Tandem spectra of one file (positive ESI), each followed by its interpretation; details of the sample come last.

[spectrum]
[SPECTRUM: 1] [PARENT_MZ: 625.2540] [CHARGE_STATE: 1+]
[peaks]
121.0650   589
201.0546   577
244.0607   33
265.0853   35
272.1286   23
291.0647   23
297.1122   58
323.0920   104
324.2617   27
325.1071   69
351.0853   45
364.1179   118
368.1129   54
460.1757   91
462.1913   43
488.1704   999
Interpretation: C36H37N2O8+; most likely C36H36N2O8 as [M+H]+. No structure assigned. Estimated probability 0.99. Retention time: 353 s.
Assigned peaks: 121.0650 C8H9O+; 201.0546 C12H9O3+; 297.1122 C18H17O4+; 323.0920 C19H15O5+; 325.1071 C19H17O5+; 364.1179 C21H18NO5+; 368.1129 C20H18NO6+; 460.1757 C27H26NO6+; 462.1913 C27H28NO6+; 488.1704 C28H26NO7+
Possible structures for C36H36N2O8 [M+H]+ (probability): Cannabisin D, COc1cc(C2c3cc(O)c(OC)cc3C=C(C(=O)NCCc3ccc(O)cc3)C2C(=O)NCCc2ccc(O)cc2)ccc1O, p=0.10; Grossamide or its isomer, COc1cc(C2Oc3c(OC)cc(C=CC(=O)NCCc4ccc(O)cc4)cc3C2C(=O)NCCc2ccc(O)cc2)ccc1O, p=0.09; Heliotropamide, COc1cc(C=C2C(=O)N(CCc3ccc(O)cc3)C(c3ccc(O)c(OC)c3)C2C(=O)NCCc2ccc(O)cc2)ccc1O, p=0.05; COc1cc(C=C(C(=O)NCCc2ccc(O)cc2)C(=Cc2ccc(O)c(OC)c2)C(=O)NCCc2ccc(O)cc2)ccc1O, p=0.05; COc1cc(C2c3cc(O)c(OC)cc3C(=CC(=O)NCCc3ccc(O)cc3)C2C(=O)NCCc2ccc(O)cc2)ccc1O, p=0.05; other, p=0.66

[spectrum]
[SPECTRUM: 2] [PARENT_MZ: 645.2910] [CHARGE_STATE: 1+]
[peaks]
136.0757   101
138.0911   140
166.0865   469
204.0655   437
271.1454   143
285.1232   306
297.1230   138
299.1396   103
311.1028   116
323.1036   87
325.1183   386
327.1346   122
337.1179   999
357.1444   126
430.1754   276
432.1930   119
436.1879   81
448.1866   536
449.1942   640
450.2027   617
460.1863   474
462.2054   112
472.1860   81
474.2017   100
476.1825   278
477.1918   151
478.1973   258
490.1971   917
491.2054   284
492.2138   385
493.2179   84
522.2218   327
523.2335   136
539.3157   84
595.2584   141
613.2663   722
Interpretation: C35H41N4O8+; most likely C35H40N4O8 as [M+H]+. No structure assigned. Estimated probability 0.98. Retention time: 331 s.
Assigned peaks: 136.0757 C8H10NO+; 138.0911 C8H12NO+; 166.0865 C9H12NO2+; 204.0655 C11H10NO3+; 271.1454 C16H19N2O2+; 285.1232 C16H17N2O3+; 297.1230 C17H17N2O3+; 299.1396 C17H19N2O3+; 311.1028 C17H15N2O4+; 323.1036 C18H15N2O4+; 325.1183 C18H17N2O4+; 327.1346 C18H19N2O4+; 337.1179 C19H17N2O4+; 357.1444 C19H21N2O5+; 430.1754 C25H24N3O4+; 432.1930 C25H26N3O4+; 436.1879 C24H26N3O5+; 448.1866 C25H26N3O5+; 449.1942 C25H27N3O5+•; 450.2027 C25H28N3O5+; 460.1863 C26H26N3O5+; 472.1860 C27H26N3O5+; 474.2017 C27H28N3O5+; 476.1825 C26H26N3O6+; 477.1918 C28H29O7+; 478.1973 C26H28N3O6+; 490.1971 C27H28N3O6+; 491.2054 C27H29N3O6+•; 492.2138 C27H30N3O6+; 613.2663 C34H37N4O7+ loss of CH4O
Possible structures for C35H40N4O8 [M+H]+ (probability): C=CC1=C(C)C(Cc2[nH]c(C3c4[nH]c(Cc5[nH]c(C=O)c(C)c5CCO)c(C)c4C(=O)C3C(=O)OC)c(CCC(=O)O)c2C)NC1=O, p=0.46; other, p=0.54

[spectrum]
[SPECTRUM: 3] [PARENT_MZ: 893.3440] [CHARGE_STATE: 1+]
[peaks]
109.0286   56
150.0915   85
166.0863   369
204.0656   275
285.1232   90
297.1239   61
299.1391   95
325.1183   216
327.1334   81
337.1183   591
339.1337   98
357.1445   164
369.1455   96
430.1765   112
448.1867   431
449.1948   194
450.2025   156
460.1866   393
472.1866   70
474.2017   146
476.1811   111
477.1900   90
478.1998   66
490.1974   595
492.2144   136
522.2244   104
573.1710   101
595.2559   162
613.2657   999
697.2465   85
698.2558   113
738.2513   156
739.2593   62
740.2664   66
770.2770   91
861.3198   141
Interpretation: C44H53N4O16+; most likely C44H52N4O16 as [M+H]+. No structure assigned. Likely class: Tetrapyrroles and derivatives. Estimated probability 0.97. Retention time: 343 s.
Assigned peaks: 109.0286 C6H5O2+; 150.0915 C9H12NO+; 166.0863 C9H12NO2+; 204.0656 C11H10NO3+; 285.1232 C16H17N2O3+; 297.1239 C17H17N2O3+; 299.1391 C17H19N2O3+; 325.1183 C18H17N2O4+; 337.1183 C19H17N2O4+; 339.1337 C19H19N2O4+; 357.1445 C19H21N2O5+; 369.1455 C20H21N2O5+; 430.1765 C25H24N3O4+; 448.1867 C25H26N3O5+; 449.1948 C25H27N3O5+•; 450.2025 C25H28N3O5+; 460.1866 C26H26N3O5+; 472.1866 C27H26N3O5+; 474.2017 C27H28N3O5+; 476.1811 C26H26N3O6+; 490.1974 C27H28N3O6+; 492.2144 C27H30N3O6+; 522.2244 C28H32N3O7+; 573.1710 C27H29N2O12+; 697.2465 C31H41N2O16+; 698.2558 C34H40N3O13+; 738.2513 C36H40N3O14+; 740.2664 C36H42N3O14+; 770.2770 C37H44N3O15+; 861.3198 C43H49N4O15+ loss of CH4O
Possible structures for C44H52N4O16 [M+H]+ (probability): C=CC1=C(C)C(Cc2[nH]c(C3c4[nH]c(Cc5[nH]c(C=O)c(C)c5CCOC5OC(COC(=O)CC(=O)O)C(O)C(O)C5O)c(C)c4C(=O)C3C(=O)OC)c(CCC(=O)O)c2C)NC1=O (in silico), p=0.17; other, p=0.83

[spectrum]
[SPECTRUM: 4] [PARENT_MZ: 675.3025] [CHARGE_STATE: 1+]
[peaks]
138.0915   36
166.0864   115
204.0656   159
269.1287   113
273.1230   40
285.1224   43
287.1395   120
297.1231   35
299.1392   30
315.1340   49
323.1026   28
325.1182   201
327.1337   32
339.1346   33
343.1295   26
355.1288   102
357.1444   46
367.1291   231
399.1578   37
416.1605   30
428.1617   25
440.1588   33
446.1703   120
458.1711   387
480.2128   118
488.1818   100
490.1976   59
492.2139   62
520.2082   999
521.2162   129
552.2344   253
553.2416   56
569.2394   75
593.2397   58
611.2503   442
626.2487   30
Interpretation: C36H43N4O9+; most likely C36H42N4O9 as [M+H]+. No structure assigned. Estimated probability 0.99. Retention time: 363 s.
Assigned peaks: 166.0864 C9H12NO2+; 204.0656 C11H10NO3+; 269.1287 C16H17N2O2+; 273.1230 C15H17N2O3+; 287.1395 C16H19N2O3+; 315.1340 C17H19N2O4+; 325.1182 C18H17N2O4+; 355.1288 C19H19N2O5+; 357.1444 C19H21N2O5+; 367.1291 C20H19N2O5+; 446.1703 C25H24N3O5+; 458.1711 C26H24N3O5+; 480.2128 C26H30N3O6+; 488.1818 C27H26N3O6+; 490.1976 C27H28N3O6+; 492.2139 C27H30N3O6+; 520.2082 C28H30N3O7+; 552.2344 C29H34N3O8+; 569.2394 C32H33N4O6+; 593.2397 C34H33N4O6+ loss of C2H10O3; 611.2503 C34H35N4O7+ loss of C2H8O2

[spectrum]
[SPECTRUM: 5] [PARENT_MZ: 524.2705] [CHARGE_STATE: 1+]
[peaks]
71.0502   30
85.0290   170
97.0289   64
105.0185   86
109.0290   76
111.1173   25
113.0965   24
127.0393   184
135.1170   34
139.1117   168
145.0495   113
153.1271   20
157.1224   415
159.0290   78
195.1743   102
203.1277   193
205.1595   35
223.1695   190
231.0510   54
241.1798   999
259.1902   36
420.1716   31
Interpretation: C23H42NO12+; most likely C23H38O12 as [M+NH4]+. No structure assigned. Estimated probability 0.81. Retention time: 356 s.
Assigned peaks: 85.0290 C4H5O2+; 97.0289 C5H5O2+; 105.0185 C3H5O4+; 109.0290 C6H5O2+; 127.0393 C6H7O3+; 139.1117 C9H15O+; 145.0495 C6H9O4+; 157.1224 C9H17O2+; 159.0290 C6H7O5+; 195.1743 C13H23O+; 203.1277 C10H19O4+; 223.1695 C14H23O2+; 231.0510 C9H11O7+; 241.1798 C14H25O3+

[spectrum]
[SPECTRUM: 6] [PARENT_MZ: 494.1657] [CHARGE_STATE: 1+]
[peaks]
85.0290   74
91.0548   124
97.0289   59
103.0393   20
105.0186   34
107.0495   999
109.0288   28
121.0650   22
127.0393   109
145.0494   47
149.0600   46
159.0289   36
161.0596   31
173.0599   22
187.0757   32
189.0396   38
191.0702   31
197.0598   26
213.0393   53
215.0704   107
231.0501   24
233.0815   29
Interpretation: C23H28NO11+; most likely C23H24O11 as [M+NH4]+. No structure assigned. Estimated probability 0.98. Retention time: 368 s.
Assigned peaks: 85.0290 C4H5O2+; 91.0548 C7H7+; 97.0289 C5H5O2+; 107.0495 C7H7O+; 127.0393 C6H7O3+; 145.0494 C6H9O4+; 149.0600 C9H9O2+; 213.0393 C9H9O6+; 215.0704 C13H11O3+
Possible structures for C23H24O11 [M+NH4]+ (probability): O=C(O)CC(=O)OCC1OC(Oc2ccccc2COC(=O)c2ccccc2)C(O)C(O)C1O (in silico), p=0.16; other, p=0.84

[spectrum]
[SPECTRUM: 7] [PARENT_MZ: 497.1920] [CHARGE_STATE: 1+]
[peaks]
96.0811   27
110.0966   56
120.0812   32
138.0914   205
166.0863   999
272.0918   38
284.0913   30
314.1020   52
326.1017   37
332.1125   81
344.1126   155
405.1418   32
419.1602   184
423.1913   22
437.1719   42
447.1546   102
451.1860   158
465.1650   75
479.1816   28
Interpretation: C26H29N2O8+; most likely C26H28N2O8 as [M+H]+. No structure assigned. Estimated probability 0.74. Retention time: 333 s.
Assigned peaks: 110.0966 C7H12N+; 138.0914 C8H12NO+; 166.0863 C9H12NO2+; 314.1020 C17H16NO5+; 332.1125 C17H18NO6+; 344.1126 C18H18NO6+; 419.1602 C24H23N2O5+ loss of C2H6O3; 437.1719 C24H25N2O6+ loss of C2H4O2; 447.1546 C25H23N2O6+ loss of CH6O2; 451.1860 C25H27N2O6+ loss of CH2O2; 465.1650 C25H25N2O7+ loss of CH4O

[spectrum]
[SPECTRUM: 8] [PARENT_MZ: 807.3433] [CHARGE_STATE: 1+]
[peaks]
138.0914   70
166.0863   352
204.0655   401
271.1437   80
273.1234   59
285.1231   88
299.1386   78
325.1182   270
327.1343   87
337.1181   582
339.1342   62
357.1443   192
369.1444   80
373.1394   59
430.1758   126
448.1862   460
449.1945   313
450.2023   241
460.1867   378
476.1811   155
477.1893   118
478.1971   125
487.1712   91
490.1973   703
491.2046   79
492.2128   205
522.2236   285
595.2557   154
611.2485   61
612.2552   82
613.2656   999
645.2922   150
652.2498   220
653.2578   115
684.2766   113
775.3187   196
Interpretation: C41H51N4O13+; most likely C41H50N4O13 as [M+H]+. No structure assigned. Estimated probability 0.99. Retention time: 331 s.
Assigned peaks: 138.0914 C8H12NO+; 166.0863 C9H12NO2+; 204.0655 C11H10NO3+; 271.1437 C16H19N2O2+; 273.1234 C15H17N2O3+; 285.1231 C16H17N2O3+; 299.1386 C17H19N2O3+; 325.1182 C18H17N2O4+; 327.1343 C18H19N2O4+; 337.1181 C19H17N2O4+; 339.1342 C19H19N2O4+; 357.1443 C19H21N2O5+; 369.1444 C20H21N2O5+; 373.1394 C19H21N2O6+; 430.1758 C25H24N3O4+; 448.1862 C25H26N3O5+; 449.1945 C25H27N3O5+•; 450.2023 C25H28N3O5+; 460.1867 C26H26N3O5+; 476.1811 C26H26N3O6+; 477.1893 C26H27N3O6+•; 478.1971 C26H28N3O6+; 487.1712 C24H27N2O9+; 490.1973 C27H28N3O6+; 491.2046 C24H31N2O9+; 492.2128 C27H30N3O6+; 522.2236 C28H32N3O7+; 611.2485 C33H39O11+; 612.2552 C31H38N3O10+; 652.2498 C33H38N3O11+; 653.2578 C33H39N3O11+•; 684.2766 C34H42N3O12+; 775.3187 C40H47N4O12+ loss of CH4O
Possible structures for C41H50N4O13 [M+H]+ (probability): C=CC1=C(C)C(Cc2[nH]c(C3c4[nH]c(Cc5[nH]c(C=O)c(C)c5CCOC5OC(CO)C(O)C(O)C5O)c(C)c4C(=O)C3C(=O)OC)c(CCC(=O)O)c2C)NC1=O, p=0.48; other, p=0.52

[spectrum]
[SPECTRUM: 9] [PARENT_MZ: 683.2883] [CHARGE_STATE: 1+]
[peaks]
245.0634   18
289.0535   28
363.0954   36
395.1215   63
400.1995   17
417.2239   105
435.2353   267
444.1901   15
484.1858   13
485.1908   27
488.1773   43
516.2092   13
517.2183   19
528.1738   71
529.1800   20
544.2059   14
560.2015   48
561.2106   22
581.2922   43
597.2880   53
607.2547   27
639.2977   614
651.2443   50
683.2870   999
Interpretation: C31H48NaO15+; most likely C31H48O15 as [M+Na]+. No structure assigned. Estimated probability 0.90. Retention time: 355 s.
Assigned peaks: 289.0535 C9H14NaO9+; 435.2353 C22H36NaO7+; 597.2880 C28H46NaO12+ loss of C3H2O3; 639.2977 C30H48NaO13+ loss of CO2; 683.2870 C31H48NaO15+ precursor

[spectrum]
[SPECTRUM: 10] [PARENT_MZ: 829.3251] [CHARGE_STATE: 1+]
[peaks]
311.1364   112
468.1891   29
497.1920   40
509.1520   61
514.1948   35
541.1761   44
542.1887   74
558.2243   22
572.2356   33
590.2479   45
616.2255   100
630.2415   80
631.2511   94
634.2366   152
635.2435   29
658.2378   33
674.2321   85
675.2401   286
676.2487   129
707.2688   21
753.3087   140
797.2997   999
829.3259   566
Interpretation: C41H50N4NaO13+; most likely C41H50N4O13 as [M+Na]+. No structure assigned. Likely class: Tetrapyrroles and derivatives. Estimated probability 0.91. Retention time: 330 s.
Assigned peaks: 497.1920 C26H29N2O8+; 509.1520 C21H25N4O11+; 541.1761 C20H30N4NaO12+; 542.1887 C24H32NO13+; 590.2479 C30H37N3NaO8+; 630.2415 C32H37N3NaO9+; 634.2366 C31H37N3NaO10+; 674.2321 C33H37N3NaO11+; 676.2487 C33H39N3NaO11+; 797.2997 C40H46N4NaO12+ loss of CH4O; 829.3259 C41H50N4NaO13+ precursor
Possible structures for C41H50N4O13 [M+Na]+ (probability): C=CC1=C(C)C(Cc2[nH]c(C3c4[nH]c(Cc5[nH]c(C=O)c(C)c5CCOC5OC(CO)C(O)C(O)C5O)c(C)c4C(=O)C3C(=O)OC)c(CCC(=O)O)c2C)NC1=O, p=0.44; other, p=0.56

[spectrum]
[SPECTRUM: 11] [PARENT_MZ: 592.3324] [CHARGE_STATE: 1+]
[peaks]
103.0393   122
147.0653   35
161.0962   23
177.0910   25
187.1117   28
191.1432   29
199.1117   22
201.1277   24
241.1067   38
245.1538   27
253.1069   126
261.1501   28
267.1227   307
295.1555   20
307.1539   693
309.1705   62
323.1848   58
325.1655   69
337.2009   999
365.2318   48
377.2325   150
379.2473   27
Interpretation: C28H50NO12+; most likely C28H46O12 as [M+NH4]+. No structure assigned. Estimated probability 0.94. Retention time: 342 s.
Assigned peaks: 103.0393 C4H7O3+; 253.1069 C13H17O5+; 267.1227 C14H19O5+; 307.1539 C17H23O5+; 309.1705 C17H25O5+; 323.1848 C18H27O5+; 325.1655 C17H25O6+; 337.2009 C19H29O5+; 365.2318 C21H33O5+

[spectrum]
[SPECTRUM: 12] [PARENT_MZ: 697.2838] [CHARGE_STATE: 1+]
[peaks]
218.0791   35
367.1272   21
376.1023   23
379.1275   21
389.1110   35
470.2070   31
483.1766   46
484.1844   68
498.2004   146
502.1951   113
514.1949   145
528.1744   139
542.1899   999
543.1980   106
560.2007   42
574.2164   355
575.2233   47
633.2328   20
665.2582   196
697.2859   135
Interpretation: C36H42N4NaO9+; most likely C36H42N4O9 as [M+Na]+. No structure assigned. Estimated probability 0.96. Retention time: 363 s.
Assigned peaks: 483.1766 C25H27N2O8+; 484.1844 C26H27N3NaO5+; 498.2004 C27H29N3NaO5+; 502.1951 C26H29N3NaO6+; 514.1949 C27H29N3NaO6+; 528.1744 C27H27N3NaO7+; 542.1899 C28H29N3NaO7+; 543.1980 C28H30N3NaO7+•; 560.2007 C28H31N3NaO8+; 574.2164 C29H33N3NaO8+; 665.2582 C35H38N4NaO8+ loss of CH4O; 697.2859 C36H42N4NaO9+ precursor

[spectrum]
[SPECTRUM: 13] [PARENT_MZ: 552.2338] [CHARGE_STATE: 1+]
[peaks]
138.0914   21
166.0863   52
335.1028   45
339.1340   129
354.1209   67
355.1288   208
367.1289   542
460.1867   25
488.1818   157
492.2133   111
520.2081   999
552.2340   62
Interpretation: C29H34N3O8+; most likely C29H33N3O8 as [M+H]+. No structure assigned. Estimated probability 0.91. Retention time: 363 s.
Assigned peaks: 166.0863 C9H12NO2+; 335.1028 C19H15N2O4+; 339.1340 C19H19N2O4+; 355.1288 C19H19N2O5+; 367.1289 C20H19N2O5+; 488.1818 C27H26N3O6+ loss of C2H8O2; 492.2133 C27H30N3O6+ loss of C2H4O2; 520.2081 C28H30N3O7+ loss of CH4O; 552.2340 C29H34N3O8+ precursor

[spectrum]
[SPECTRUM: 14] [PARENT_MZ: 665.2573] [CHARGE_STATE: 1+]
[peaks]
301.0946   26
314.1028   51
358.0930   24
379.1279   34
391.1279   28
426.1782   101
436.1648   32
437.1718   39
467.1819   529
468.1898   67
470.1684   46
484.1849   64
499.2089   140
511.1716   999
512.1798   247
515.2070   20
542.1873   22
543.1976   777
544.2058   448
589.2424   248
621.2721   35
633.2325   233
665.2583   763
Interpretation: C35H38N4NaO8+; most likely C35H38N4O8 as [M+Na]+. No structure assigned. Another ion of the same compound would help confirm this. Estimated probability 0.92. Retention time: 362 s.
Assigned peaks: 314.1028 C17H16NO5+; 426.1782 C24H25N3NaO3+; 467.1819 C25H27N2O7+; 468.1898 C26H27N3NaO4+; 470.1684 C25H25N3NaO5+; 484.1849 C26H27N3NaO5+; 511.1716 C27H26N3NaO6+•; 512.1798 C27H27N3NaO6+; 543.1976 C28H30N3NaO7+•; 544.2058 C28H31N3NaO7+; 589.2424 C33H34N4NaO5+ loss of C2H4O3; 633.2325 C34H34N4NaO7+ loss of CH4O; 665.2583 C35H38N4NaO8+ precursor

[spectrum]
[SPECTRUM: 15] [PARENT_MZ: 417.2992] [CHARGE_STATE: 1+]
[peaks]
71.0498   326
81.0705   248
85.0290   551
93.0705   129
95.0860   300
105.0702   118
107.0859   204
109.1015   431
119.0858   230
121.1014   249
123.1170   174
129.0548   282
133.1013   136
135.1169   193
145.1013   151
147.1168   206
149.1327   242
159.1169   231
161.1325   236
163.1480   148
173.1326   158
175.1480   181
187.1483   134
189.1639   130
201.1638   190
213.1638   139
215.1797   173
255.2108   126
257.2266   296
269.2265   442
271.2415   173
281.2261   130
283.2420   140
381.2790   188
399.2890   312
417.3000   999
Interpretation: Ion formula C26H41O4+; adduct and structure open. Estimated probability 0.99. Retention time: 345 s.
Assigned peaks: 71.0498 C4H7O+; 81.0705 C6H9+; 85.0290 C4H5O2+; 93.0705 C7H9+; 95.0860 C7H11+; 105.0702 C8H9+; 107.0859 C8H11+; 109.1015 C8H13+; 119.0858 C9H11+; 121.1014 C9H13+; 123.1170 C9H15+; 129.0548 C6H9O3+; 133.1013 C10H13+; 135.1169 C10H15+; 145.1013 C11H13+; 147.1168 C11H15+; 149.1327 C11H17+; 159.1169 C12H15+; 161.1325 C12H17+; 163.1480 C12H19+; 173.1326 C13H17+; 175.1480 C13H19+; 187.1483 C14H19+; 189.1639 C14H21+; 201.1638 C15H21+; 213.1638 C16H21+; 215.1797 C16H23+; 255.2108 C19H27+; 257.2266 C19H29+; 269.2265 C20H29+; 271.2415 C20H31+; 281.2261 C21H29+; 283.2420 C21H31+; 381.2790 C26H37O2+ loss of 2 H2O; 399.2890 C26H39O3+ loss of H2O; 417.3000 C26H41O4+ precursor

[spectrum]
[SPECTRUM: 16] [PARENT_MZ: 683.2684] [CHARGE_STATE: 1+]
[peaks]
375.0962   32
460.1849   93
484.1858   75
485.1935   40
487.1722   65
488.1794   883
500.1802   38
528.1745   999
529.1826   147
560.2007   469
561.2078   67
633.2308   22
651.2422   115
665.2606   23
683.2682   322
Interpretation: C35H40N4NaO9+; most likely C35H40N4O9 as [M+Na]+. No structure assigned. Estimated probability 0.96. Retention time: 342 s.
Assigned peaks: 460.1849 C24H27N3NaO5+; 484.1858 C26H27N3NaO5+; 488.1794 C25H27N3NaO6+; 528.1745 C27H27N3NaO7+; 560.2007 C28H31N3NaO8+; 651.2422 C34H36N4NaO8+ loss of CH4O; 683.2682 C35H40N4NaO9+ precursor

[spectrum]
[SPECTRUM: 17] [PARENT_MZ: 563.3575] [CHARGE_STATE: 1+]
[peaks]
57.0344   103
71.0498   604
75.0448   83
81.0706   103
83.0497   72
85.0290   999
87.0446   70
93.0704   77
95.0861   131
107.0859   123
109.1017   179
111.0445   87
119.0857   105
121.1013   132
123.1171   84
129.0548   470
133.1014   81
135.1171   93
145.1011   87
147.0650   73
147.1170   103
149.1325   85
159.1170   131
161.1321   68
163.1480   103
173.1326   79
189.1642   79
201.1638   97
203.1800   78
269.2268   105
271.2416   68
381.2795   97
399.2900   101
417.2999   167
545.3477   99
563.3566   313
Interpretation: Ion formula C32H51O8+; adduct and structure open. Estimated probability 0.97. Retention time: 346 s.
Assigned peaks: 57.0344 C3H5O+; 71.0498 C4H7O+; 75.0448 C3H7O2+; 81.0706 C6H9+; 83.0497 C5H7O+; 85.0290 C4H5O2+; 87.0446 C4H7O2+; 93.0704 C7H9+; 95.0861 C7H11+; 107.0859 C8H11+; 109.1017 C8H13+; 111.0445 C6H7O2+; 119.0857 C9H11+; 121.1013 C9H13+; 123.1171 C9H15+; 129.0548 C6H9O3+; 133.1014 C10H13+; 135.1171 C10H15+; 145.1011 C11H13+; 147.0650 C6H11O4+; 147.1170 C11H15+; 149.1325 C11H17+; 159.1170 C12H15+; 161.1321 C12H17+; 163.1480 C12H19+; 173.1326 C13H17+; 189.1642 C14H21+; 201.1638 C15H21+; 203.1800 C15H23+; 269.2268 C20H29+; 271.2416 C20H31+; 381.2795 C26H37O2+; 399.2900 C26H39O3+; 417.2999 C26H41O4+; 545.3477 C32H49O7+ loss of H2O; 563.3566 C32H51O8+ precursor

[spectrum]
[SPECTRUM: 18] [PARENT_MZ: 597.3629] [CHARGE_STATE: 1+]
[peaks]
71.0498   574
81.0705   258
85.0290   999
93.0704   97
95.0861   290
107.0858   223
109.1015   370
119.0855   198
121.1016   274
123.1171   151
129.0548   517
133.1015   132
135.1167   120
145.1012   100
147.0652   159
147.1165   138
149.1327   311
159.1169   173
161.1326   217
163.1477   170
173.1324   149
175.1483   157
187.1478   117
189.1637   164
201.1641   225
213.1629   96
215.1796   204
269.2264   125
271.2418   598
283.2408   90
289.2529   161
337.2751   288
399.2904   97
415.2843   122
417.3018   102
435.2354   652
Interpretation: Ion formula C32H53O10+; adduct and structure open. Likely class: Prenol lipids. Estimated probability 1.00. Retention time: 346 s.
Assigned peaks: 71.0498 C4H7O+; 81.0705 C6H9+; 85.0290 C4H5O2+; 93.0704 C7H9+; 95.0861 C7H11+; 107.0858 C8H11+; 109.1015 C8H13+; 119.0855 C9H11+; 121.1016 C9H13+; 123.1171 C9H15+; 129.0548 C6H9O3+; 133.1015 C10H13+; 135.1167 C10H15+; 145.1012 C11H13+; 147.0652 C6H11O4+; 147.1165 C11H15+; 149.1327 C11H17+; 159.1169 C12H15+; 161.1326 C12H17+; 163.1477 C12H19+; 173.1324 C13H17+; 175.1483 C13H19+; 187.1478 C14H19+; 189.1637 C14H21+; 201.1641 C15H21+; 215.1796 C16H23+; 269.2264 C20H29+; 271.2418 C20H31+; 289.2529 C20H33O+; 337.2751 C21H37O3+; 399.2904 C26H39O3+; 415.2843 C26H39O4+; 417.3018 C26H41O4+

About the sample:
Source given for the study: Viridiplantae
Mass spectrometer: Orbitrap Fusion
Setting: botanical garden, adult live plants
Project: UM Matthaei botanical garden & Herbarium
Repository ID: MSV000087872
